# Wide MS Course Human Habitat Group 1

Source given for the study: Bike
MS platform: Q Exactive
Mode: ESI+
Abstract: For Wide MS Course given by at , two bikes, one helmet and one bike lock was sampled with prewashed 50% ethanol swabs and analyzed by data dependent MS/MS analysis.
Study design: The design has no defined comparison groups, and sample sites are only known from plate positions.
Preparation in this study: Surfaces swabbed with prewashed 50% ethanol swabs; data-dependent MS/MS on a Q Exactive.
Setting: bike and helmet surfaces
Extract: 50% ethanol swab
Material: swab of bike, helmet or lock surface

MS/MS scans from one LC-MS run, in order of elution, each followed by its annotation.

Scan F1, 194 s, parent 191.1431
105.0702 (7, C8H9+ (loss of C5H10O)), 107.0858 (12, C8H11+ (loss of C5H8O)), 109.1014 (7, C8H13+ (loss of C5H6O)), 119.0856 (6, C9H11+ (loss of C4H8O)), 121.1013 (9), 131.0856 (9, C10H11+ (loss of C3H8O)), 133.1012 (100), 134.1044 (13), 135.1168 (8, C10H15+ (loss of C3H4O)), 137.0960 (18, C9H13O+ (loss of C4H6)), 145.1011 (6, C11H13+ (loss of C2H6O)), 149.1324 (12, C11H17+ (loss of C2H2O)), 173.1323 (9, C13H17+ (loss of H2O)), 191.1428 (13, precursor)
Result: Ion formula C13H19O+; adduct and structure open.

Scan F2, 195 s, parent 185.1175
79.0548 (37, C6H7+ (loss of C4H10O3)), 81.0705 (75, C6H9+ (loss of C4H8O3)), 83.0497 (24, C5H7O+ (loss of C5H10O2)), 93.0704 (97, C7H9+ (loss of C3H8O3)), 95.0860 (53, C7H11+ (loss of C3H6O3)), 97.0652 (44, C6H9O+ (loss of C4H8O2)), 97.1016 (64, C7H13+ (loss of C3H4O3)), 107.0858 (26, C8H11+ (loss of C2H6O3)), 111.1171 (18, C8H15+ (loss of C2H2O3)), 121.1013 (100), 123.1170 (17, C9H15+ (loss of CH2O3)), 131.0856 (15, C10H11+ (loss of 3 H2O)), 133.1012 (13), 139.1117 (48, C9H15O+ (loss of CH2O2))
Result: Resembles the [M+H-H2O]+ spectrum of Brassylic acid (O=C(O)CCCCCCCCCCCC(=O)O, m/z 227.1642); the precursor differs by -C3H6. 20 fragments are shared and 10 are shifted. Ion formula C10H17O3+. The scaffold is a hypothesis.

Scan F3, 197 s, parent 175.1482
81.0705 (14, C6H9+ (loss of C7H10)), 91.0547 (21, C7H7+ (loss of C6H12)), 93.0703 (15, C7H9+ (loss of C6H10)), 105.0339 (17), 105.0702 (31, C8H9+ (loss of C5H10)), 117.0701 (18, C9H9+ (loss of C4H10)), 119.0857 (73, C9H11+ (loss of C4H8)), 129.0700 (15), 131.0856 (43, C10H11+ (loss of C3H8)), 133.1012 (72), 135.0805 (18), 147.0804 (31), 159.0804 (63), 175.1481 (100, precursor)
Result: Ion formula C13H19+; adduct and structure open.

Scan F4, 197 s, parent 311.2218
93.0703 (24, C7H9+), 95.0860 (22, C7H11+), 99.0444 (22, C5H7O2+), 107.0858 (33, C8H11+), 119.0857 (19, C9H11+ (loss of C9H20O4)), 123.0806 (30), 125.0962 (37), 127.1118 (27, C8H15O+ (loss of C10H16O3)), 135.0804 (21), 149.0961 (22), 151.0389 (100, C8H7O3+ (loss of C10H24O)), 155.1065 (19, C9H15O2+ (loss of C9H16O2)), 189.1300 (23), 275.2048 (20)
Result: Ion formula C18H31O4+; adduct and structure open.

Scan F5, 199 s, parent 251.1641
81.0704 (41, C6H9+ (loss of C9H14O3)), 85.0653 (100, C5H9O+ (loss of C10H14O2)), 93.0703 (49, C7H9+ (loss of C8H14O3)), 95.0859 (45, C7H11+ (loss of C8H12O3)), 99.0444 (51, C5H7O2+ (loss of C10H16O)), 105.0702 (51, C8H9+ (loss of C7H14O3)), 107.0858 (73, C8H11+ (loss of C7H12O3)), 113.0599 (41, C6H9O2+ (loss of C9H14O)), 119.0857 (44, C9H11+ (loss of C6H12O3)), 133.1012 (58), 159.1167 (46, C12H15+ (loss of C3H8O3)), 175.1117 (50, C12H15O+ (loss of C3H8O2)), 233.1533 (39, C15H21O2+ (loss of H2O)), 251.1677 (50)
Result: Ion formula C15H23O3+; adduct and structure open.

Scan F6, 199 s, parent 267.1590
81.0704 (64, C6H9+ (loss of C9H14O4)), 93.0703 (74, C7H9+ (loss of C8H14O4)), 95.0859 (69, C7H11+ (loss of C8H12O4)), 99.0444 (100, C5H7O2+ (loss of C10H16O2)), 107.0858 (82, C8H11+ (loss of C7H12O4)), 109.0651 (73, C7H9O+ (loss of C8H14O3)), 121.1013 (73), 123.0806 (70), 145.1011 (63, C11H13+ (loss of C4H10O4)), 149.0961 (65), 191.1065 (67, C12H15O2+ (loss of C3H8O2)), 231.1377 (73, C15H19O2+ (loss of 2 H2O)), 249.1481 (90, C15H21O3+ (loss of H2O)), 267.1600 (75, precursor)
Result: Ion formula probably C15H23O4+.

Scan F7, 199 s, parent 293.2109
93.0703 (54, C7H9+), 95.0859 (48, C7H11+ (loss of C11H18O3)), 99.0444 (57, C5H7O2+ (loss of C13H22O)), 105.0702 (59, C8H9+ (loss of C10H20O3)), 107.0858 (100, C8H11+ (loss of C10H18O3)), 119.0857 (47, C9H11+ (loss of C9H18O3)), 123.0805 (64), 125.0962 (65), 127.1117 (76, C8H15O+ (loss of C10H14O2)), 133.1012 (47), 155.1065 (43, C9H15O2+ (loss of C9H14O)), 175.1480 (42, C13H19+ (loss of C5H10O3)), 189.1271 (47, C13H17O+ (loss of C5H12O2)), 193.1586 (50, C13H21O+ (loss of C5H8O2))
Result: Ion formula C18H29O3+; adduct and structure open.

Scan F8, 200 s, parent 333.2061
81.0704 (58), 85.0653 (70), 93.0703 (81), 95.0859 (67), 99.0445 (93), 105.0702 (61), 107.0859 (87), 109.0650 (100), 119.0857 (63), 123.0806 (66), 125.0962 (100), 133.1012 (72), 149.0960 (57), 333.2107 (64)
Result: No confident match or formula.

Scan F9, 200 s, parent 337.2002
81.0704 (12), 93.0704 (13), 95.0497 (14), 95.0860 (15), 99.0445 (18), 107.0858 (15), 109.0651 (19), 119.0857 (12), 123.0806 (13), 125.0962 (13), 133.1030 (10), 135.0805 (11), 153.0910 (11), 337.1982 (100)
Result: No confident match or formula.

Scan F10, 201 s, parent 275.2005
93.0703 (64, C7H9+ (loss of C11H18O2)), 95.0859 (89, C7H11+ (loss of C11H16O2)), 99.0444 (56, C5H7O2+ (loss of C13H20)), 107.0858 (67, C8H11+ (loss of C10H16O2)), 109.0650 (62, C7H9O+ (loss of C11H18O)), 111.0806 (68, C7H11O+ (loss of C11H16O)), 119.0857 (62, C9H11+ (loss of C9H16O2)), 121.1013 (64), 123.0805 (56), 133.1012 (55), 135.0804 (56), 157.1010 (57, C12H13+ (loss of C6H14O2)), 159.1167 (66, C12H15+ (loss of C6H12O2)), 189.1273 (100, C13H17O+ (loss of C5H10O))
Result: Ion formula C18H27O2+; adduct and structure open.

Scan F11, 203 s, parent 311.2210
99.0444 (31, C5H7O2+), 105.0701 (31, C8H9+), 107.0858 (59, C8H11+), 109.1014 (35, C8H13+), 123.0805 (38), 125.0962 (100), 127.1117 (60, C8H15O+ (loss of C10H16O3)), 155.1065 (46, C9H15O2+ (loss of C9H16O2)), 175.1479 (39, C13H19+ (loss of C5H12O4)), 189.1272 (37), 193.1585 (65, C13H21O+ (loss of C5H10O3)), 211.1690 (53, C13H23O2+ (loss of C5H8O2)), 275.2001 (35, C18H27O2+ (loss of 2 H2O)), 293.2104 (34, C18H29O3+ (loss of H2O))
Result: Ion formula C18H31O4+; adduct and structure open.

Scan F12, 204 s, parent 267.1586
93.0704 (77, C7H9+ (loss of C8H14O4)), 95.0860 (72, C7H11+ (loss of C8H12O4)), 99.0444 (100, C5H7O2+ (loss of C10H16O2)), 101.0601 (74, C5H9O2+ (loss of C10H14O2)), 105.0702 (65, C8H9+ (loss of C7H14O4)), 107.0858 (71, C8H11+ (loss of C7H12O4)), 119.0857 (67, C9H11+ (loss of C6H12O4)), 121.1013 (87), 123.0806 (65), 189.1273 (64, C13H17O+ (loss of C2H6O3)), 191.1065 (73, C12H15O2+ (loss of C3H8O2)), 231.1378 (77, C15H19O2+ (loss of 2 H2O)), 249.1483 (100, C15H21O3+ (loss of H2O)), 267.1596 (72, precursor)
Result: Ion formula C15H23O4+; adduct and structure open.

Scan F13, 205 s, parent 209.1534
79.0548 (42, C6H7+ (loss of C7H14O2)), 81.0704 (49, C6H9+ (loss of C7H12O2)), 93.0703 (87, C7H9+ (loss of C6H12O2)), 95.0859 (85, C7H11+ (loss of C6H10O2)), 99.0444 (45, C5H7O2+ (loss of C8H14)), 107.0858 (86, C8H11+ (loss of C5H10O2)), 119.0857 (37, C9H11+ (loss of C4H10O2)), 121.1013 (44), 133.1012 (40), 135.1168 (100, C10H15+ (loss of C3H6O2)), 145.1011 (63, C11H13+ (loss of C2H8O2)), 149.0596 (96), 153.0908 (43, C9H13O2+ (loss of C4H8)), 163.1115 (88, C11H15O+ (loss of C2H6O))
Result: Ion formula C13H21O2+; adduct and structure open.

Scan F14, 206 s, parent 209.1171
79.0548 (29, C6H7+ (loss of C6H10O3)), 81.0704 (36, C6H9+ (loss of C6H8O3)), 93.0703 (66, C7H9+ (loss of C5H8O3)), 95.0859 (63, C7H11+ (loss of C5H6O3)), 99.0444 (38, C5H7O2+ (loss of C7H10O)), 107.0858 (62, C8H11+ (loss of C4H6O3)), 121.0649 (44, C8H9O+ (loss of C4H8O2)), 121.1013 (33), 133.1012 (33), 135.1168 (73, C10H15+ (loss of C2H2O3)), 145.1011 (47, C11H13+ (loss of CH2O2 + H2O)), 149.0596 (100, C9H9O2+ (loss of C3H8O)), 153.0909 (39, C9H13O2+ (loss of C3H4O)), 163.1115 (68, C11H15O+ (loss of CH2O2))
Result: Ion formula C12H17O3+; adduct and structure open.

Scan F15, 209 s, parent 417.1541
93.0703 (13, C7H9+), 95.0859 (15, C7H11+), 99.0444 (43, C5H7O2+), 105.0702 (12, C8H9+), 107.0858 (15, C8H11+), 109.0650 (13, C7H9O+), 123.0806 (15), 125.0962 (14), 163.0753 (13, C10H11O2+), 167.0702 (100, C9H11O3+), 173.0596 (22, C11H9O2+), 181.0494 (59, C9H9O4+), 191.0701 (56, C11H11O3+), 330.1093 (13, C18H18O6+•)
Result: Ion formula C22H25O8+; adduct and structure open.

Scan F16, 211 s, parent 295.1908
81.0704 (22, C6H9+), 93.0703 (27, C7H9+), 95.0859 (35, C7H11+), 99.0444 (27, C5H7O2+ (loss of C12H20O2)), 107.0858 (26, C8H11+ (loss of C9H16O4)), 109.0651 (26, C7H9O+ (loss of C10H18O3)), 119.0856 (24, C9H11+ (loss of C8H16O4)), 121.1013 (26), 123.0806 (23), 125.0598 (31, C7H9O2+ (loss of C10H18O2)), 127.1118 (26, C8H15O+ (loss of C9H12O3)), 133.1011 (23), 145.1011 (21, C11H13+ (loss of C6H14O4)), 209.1170 (100, C12H17O3+ (loss of C5H10O))
Result: Ion formula C17H27O4+; adduct and structure open.

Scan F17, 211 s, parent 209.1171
93.0703 (41, C7H9+ (loss of C5H8O3)), 99.0444 (71, C5H7O2+ (loss of C7H10O)), 107.0858 (39, C8H11+ (loss of C4H6O3)), 119.0857 (35, C9H11+ (loss of C3H6O3)), 121.0649 (41, C8H9O+ (loss of C4H8O2)), 133.1011 (51), 135.1168 (61, C10H15+ (loss of C2H2O3)), 145.1010 (38, C11H13+ (loss of CH2O2 + H2O)), 149.0596 (100, C9H9O2+ (loss of C3H8O)), 153.0908 (34, C9H13O2+ (loss of C3H4O)), 163.1116 (33, C11H15O+ (loss of CH2O2)), 173.0959 (42, C12H13O+ (loss of 2 H2O)), 175.1479 (34), 191.1064 (58, C12H15O2+ (loss of H2O))
Result: Ion formula C12H17O3+; adduct and structure open.

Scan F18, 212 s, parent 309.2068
83.0497 (100, C5H7O+), 93.0703 (45, C7H9+), 95.0859 (44, C7H11+), 99.0444 (67, C5H7O2+), 107.0858 (54, C8H11+), 109.0651 (47, C7H9O+), 119.0857 (40, C9H11+ (loss of C9H18O4)), 123.0806 (65), 125.0962 (86), 133.1012 (41), 135.0804 (43), 149.0960 (59), 163.1115 (45, C11H15O+ (loss of C7H14O3)), 291.2000 (51)
Result: Ion formula C18H29O4+; adduct and structure open.

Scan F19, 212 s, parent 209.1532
81.0704 (25, C6H9+ (loss of C7H12O2)), 93.0703 (36, C7H9+ (loss of C6H12O2)), 95.0859 (29, C7H11+ (loss of C6H10O2)), 99.0444 (99, C5H7O2+ (loss of C8H14)), 107.0858 (37, C8H11+ (loss of C5H10O2)), 119.0857 (37, C9H11+ (loss of C4H10O2)), 121.0649 (29, C8H9O+ (loss of C5H12O)), 133.1011 (65), 135.1167 (100, C10H15+ (loss of C3H6O2)), 149.0596 (80), 153.0908 (26, C9H13O2+ (loss of C4H8)), 173.0959 (29), 175.1479 (60), 191.1064 (36)
Result: Ion formula C13H21O2+; adduct and structure open.

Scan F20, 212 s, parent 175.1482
81.0704 (14, C6H9+ (loss of C7H10)), 91.0546 (9, C7H7+ (loss of C6H12)), 93.0703 (8, C7H9+ (loss of C6H10)), 95.0859 (12, C7H11+ (loss of C6H8)), 105.0702 (21, C8H9+ (loss of C5H10)), 107.0858 (9, C8H11+ (loss of C5H8)), 117.0700 (6, C9H9+ (loss of C4H10)), 119.0857 (56, C9H11+ (loss of C4H8)), 120.0888 (6), 131.0855 (8, C10H11+ (loss of C3H8)), 133.1012 (67), 134.1044 (8), 147.1167 (13, C11H15+ (loss of C2H4)), 175.1480 (100, precursor)
Result: Ion formula C13H19+; adduct and structure open.
Structure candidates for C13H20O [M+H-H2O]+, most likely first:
  2,5,5-trimethyl-1,3,6,7-tetrahydronaphthalen-2-ol, CC1(O)CC=C2C(=CCCC2(C)C)C1 (12%)
  CC1=CC2=CC(O)CC(C)(C)C2CC1 (in silico) (3%)
  other (85%)

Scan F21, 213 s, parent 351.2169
93.0703 (31, C7H9+), 95.0859 (27, C7H11+), 99.0444 (37, C5H7O2+), 107.0858 (29, C8H11+), 109.0651 (29, C7H9O+), 121.1014 (24), 123.0806 (33), 125.0962 (25), 149.0961 (27), 183.1018 (29, C10H15O3+ (loss of C10H16O2)), 209.1201 (26), 293.1745 (44, C17H25O4+ (loss of C3H6O)), 333.2055 (29, C20H29O4+ (loss of H2O)), 351.2148 (100, precursor)
Result: Ion formula C20H31O5+; adduct and structure open.

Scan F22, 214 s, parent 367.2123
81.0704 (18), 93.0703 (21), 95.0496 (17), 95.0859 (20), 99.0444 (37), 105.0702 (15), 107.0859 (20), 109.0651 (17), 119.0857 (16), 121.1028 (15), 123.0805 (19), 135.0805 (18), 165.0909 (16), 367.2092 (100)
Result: No confident match or formula.

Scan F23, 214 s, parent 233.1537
81.0704 (45, C6H9+ (loss of C9H12O2)), 95.0859 (45, C7H11+ (loss of C8H10O2)), 105.0702 (56, C8H9+ (loss of C7H12O2)), 107.0858 (52, C8H11+ (loss of C7H10O2)), 119.0857 (54, C9H11+ (loss of C6H10O2)), 133.1012 (46), 145.1012 (42, C11H13+ (loss of C4H8O2)), 151.0323 (70), 157.1011 (52, C12H13+ (loss of C3H8O2)), 159.1167 (67, C12H15+ (loss of C3H6O2)), 173.1324 (59, C13H17+ (loss of C2H4O2)), 175.1116 (91, C12H15O+ (loss of C3H6O)), 215.1429 (44, C15H19O+ (loss of H2O)), 233.1533 (100, precursor)
Result: Ion formula C15H21O2+; adduct and structure open.

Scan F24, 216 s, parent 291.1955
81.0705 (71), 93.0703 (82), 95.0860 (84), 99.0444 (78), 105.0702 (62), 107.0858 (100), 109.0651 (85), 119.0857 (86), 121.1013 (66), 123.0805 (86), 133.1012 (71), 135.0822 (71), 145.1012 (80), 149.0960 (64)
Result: Unassigned.

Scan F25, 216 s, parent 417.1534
81.0704 (12, C6H9+), 93.0703 (12, C7H9+), 95.0496 (11, C6H7O+), 95.0859 (11, C7H11+), 99.0444 (57, C5H7O2+), 107.0858 (12, C8H11+), 109.0651 (13, C7H9O+), 125.0962 (12), 167.0702 (100, C9H11O3+), 168.0735 (11), 173.0596 (21, C11H9O2+), 181.0494 (59, C9H9O4+), 191.0701 (37, C11H11O3+), 383.2062 (11)
Result: Ion formula C22H25O8+; adduct and structure open.

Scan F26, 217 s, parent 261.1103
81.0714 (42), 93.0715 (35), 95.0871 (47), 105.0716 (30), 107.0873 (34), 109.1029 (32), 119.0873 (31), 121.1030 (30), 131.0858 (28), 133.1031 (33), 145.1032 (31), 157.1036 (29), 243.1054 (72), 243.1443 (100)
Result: No confident match or formula.

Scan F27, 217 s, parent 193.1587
81.0704 (8, C6H9+ (loss of C7H12O)), 93.0703 (20, C7H9+ (loss of C6H12O)), 95.0859 (8, C7H11+ (loss of C6H10O)), 105.0701 (11, C8H9+ (loss of C5H12O)), 107.0858 (26, C8H11+ (loss of C5H10O)), 119.0856 (22, C9H11+ (loss of C4H10O)), 133.1011 (45), 135.1167 (100, C10H15+ (loss of C3H6O)), 136.1200 (13), 137.0959 (9, C9H13O+ (loss of C4H8)), 147.1167 (9, C11H15+ (loss of C2H6O)), 175.1479 (43, C13H19+ (loss of H2O)), 176.1513 (8), 193.1585 (22, precursor)
Result: Likely formula C13H20O ([M+H]+, ion C13H21O+).
Structure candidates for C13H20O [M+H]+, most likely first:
  Ionone, CC(=O)C=CC1C(C)=CCCC1(C)C (10%)
  1-(3-methyl-6-prop-1-en-2-ylcyclohex-2-en-1-yl)propan-2-one, C=C(C)C1CCC(C)=CC1CC(C)=O (5%)
  pseudoionone, CC(=O)C=CC=C(C)CCC=C(C)C (4%)
  other (81%)

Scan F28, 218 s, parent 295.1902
81.0704 (79, C6H9+), 93.0703 (100, C7H9+), 95.0859 (83, C7H11+), 99.0444 (80, C5H7O2+ (loss of C12H20O2)), 107.0858 (100, C8H11+ (loss of C9H16O4)), 109.0650 (82, C7H9O+ (loss of C10H18O3)), 109.1014 (65, C8H13+ (loss of C9H14O4)), 119.0857 (75, C9H11+ (loss of C8H16O4)), 121.1012 (64), 123.0805 (69), 125.0962 (90), 133.1029 (74), 151.1116 (64, C10H15O+ (loss of C7H12O3)), 209.1167 (89)
Result: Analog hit: FA 18:3;O2 | [M+H-H2O]+ | delta +1.9793 | +O -CH2. 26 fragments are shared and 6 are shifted. Ion formula C17H27O4+. The scaffold is a hypothesis.

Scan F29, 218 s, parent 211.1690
81.0704 (25, C6H9+ (loss of C7H14O2)), 85.0653 (27, C5H9O+ (loss of C8H14O)), 93.0703 (34, C7H9+ (loss of C6H14O2)), 95.0859 (32, C7H11+ (loss of C6H12O2)), 99.0444 (100, C5H7O2+ (loss of C8H16)), 105.0338 (28), 107.0857 (33, C8H11+ (loss of C5H12O2)), 119.0856 (37), 133.1011 (65), 135.1167 (94, C10H15+ (loss of C3H8O2)), 149.0596 (42), 153.0908 (26, C9H13O2+ (loss of C4H10)), 175.1479 (70, C13H19+ (loss of 2 H2O)), 193.1221 (27)
Result: Likely formula C13H22O2 ([M+H]+, ion C13H23O2+).

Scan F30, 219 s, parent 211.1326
85.0653 (50, C5H9O+ (loss of C7H10O2)), 95.0859 (33, C7H11+ (loss of C5H8O3)), 99.0444 (100, C5H7O2+ (loss of C7H12O)), 105.0337 (39, C7H5O+ (loss of C5H14O2)), 107.0857 (30, C8H11+ (loss of C4H8O3)), 119.0856 (35, C9H11+ (loss of C3H8O3)), 133.1011 (73), 135.1167 (70, C10H15+ (loss of C2H4O3)), 147.1167 (32, C11H15+ (loss of CH2O2 + H2O)), 149.0596 (63, C9H9O2+ (loss of C3H10O)), 153.0908 (37, C9H13O2+ (loss of C3H6O)), 175.1116 (33, C12H15O+ (loss of 2 H2O)), 175.1478 (44), 193.1220 (40, C12H17O2+ (loss of H2O))
Result: Ion formula C12H19O3+; adduct and structure open.

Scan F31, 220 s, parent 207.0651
91.0546 (20, C7H7+ (loss of C4H4O4)), 93.0702 (17, C7H9+ (loss of C4H2O4)), 106.0415 (20, C7H6O+•), 119.0492 (21, C8H7O+ (loss of C3H4O3)), 121.0649 (35, C8H9O+ (loss of C3H2O3)), 147.0439 (24, C9H7O2+ (loss of C2H4O2)), 149.0596 (53, C9H9O2+ (loss of C2H2O2)), 149.0959 (23), 151.0752 (19, C9H11O2+ (loss of C2O2)), 161.0959 (17), 164.0465 (26, C9H8O3+•), 177.0544 (22, C10H9O3+ (loss of CH2O)), 179.0700 (32, C10H11O3+ (loss of CO)), 207.0650 (100, precursor)
Result: Ion formula C11H11O4+; adduct and structure open.

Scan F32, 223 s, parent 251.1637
81.0704 (54, C6H9+ (loss of C9H14O3)), 85.0653 (63, C5H9O+ (loss of C10H14O2)), 93.0703 (100, C7H9+ (loss of C8H14O3)), 95.0859 (56, C7H11+ (loss of C8H12O3)), 99.0444 (56, C5H7O2+ (loss of C10H16O)), 105.0701 (53, C8H9+ (loss of C7H14O3)), 107.0857 (63, C8H11+ (loss of C7H12O3)), 109.0650 (49, C7H9O+ (loss of C8H14O2)), 123.0805 (59), 125.0961 (51), 133.1011 (90), 175.1116 (56), 233.1532 (67, C15H21O2+ (loss of H2O)), 251.1674 (91)
Result: Level 3: related to the [M+H-2H2O]+ ion of 5-hydroxyculmorin, CC1(C)C(O)CCC2(C)C3C(O)CC2(C)C(O)C31, with +O2 (+31.9898 Da). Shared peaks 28, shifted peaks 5. That gives C15H23O3+. The link is tentative.

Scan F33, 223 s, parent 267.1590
81.0704 (79, C6H9+ (loss of C9H14O4)), 85.0653 (64, C5H9O+ (loss of C10H14O3)), 93.0703 (80, C7H9+ (loss of C8H14O4)), 95.0859 (100, C7H11+ (loss of C8H12O4)), 99.0444 (72, C5H7O2+ (loss of C10H16O2)), 107.0858 (98, C8H11+ (loss of C7H12O4)), 109.0650 (66, C7H9O+ (loss of C8H14O3)), 109.1014 (64, C8H13+ (loss of C7H10O4)), 111.0806 (62, C7H11O+ (loss of C8H12O3)), 119.0856 (64, C9H11+ (loss of C6H12O4)), 121.1012 (65), 123.0805 (67), 249.1520 (79), 267.1587 (64, precursor)
Result: Ion formula probably C15H23O4+.
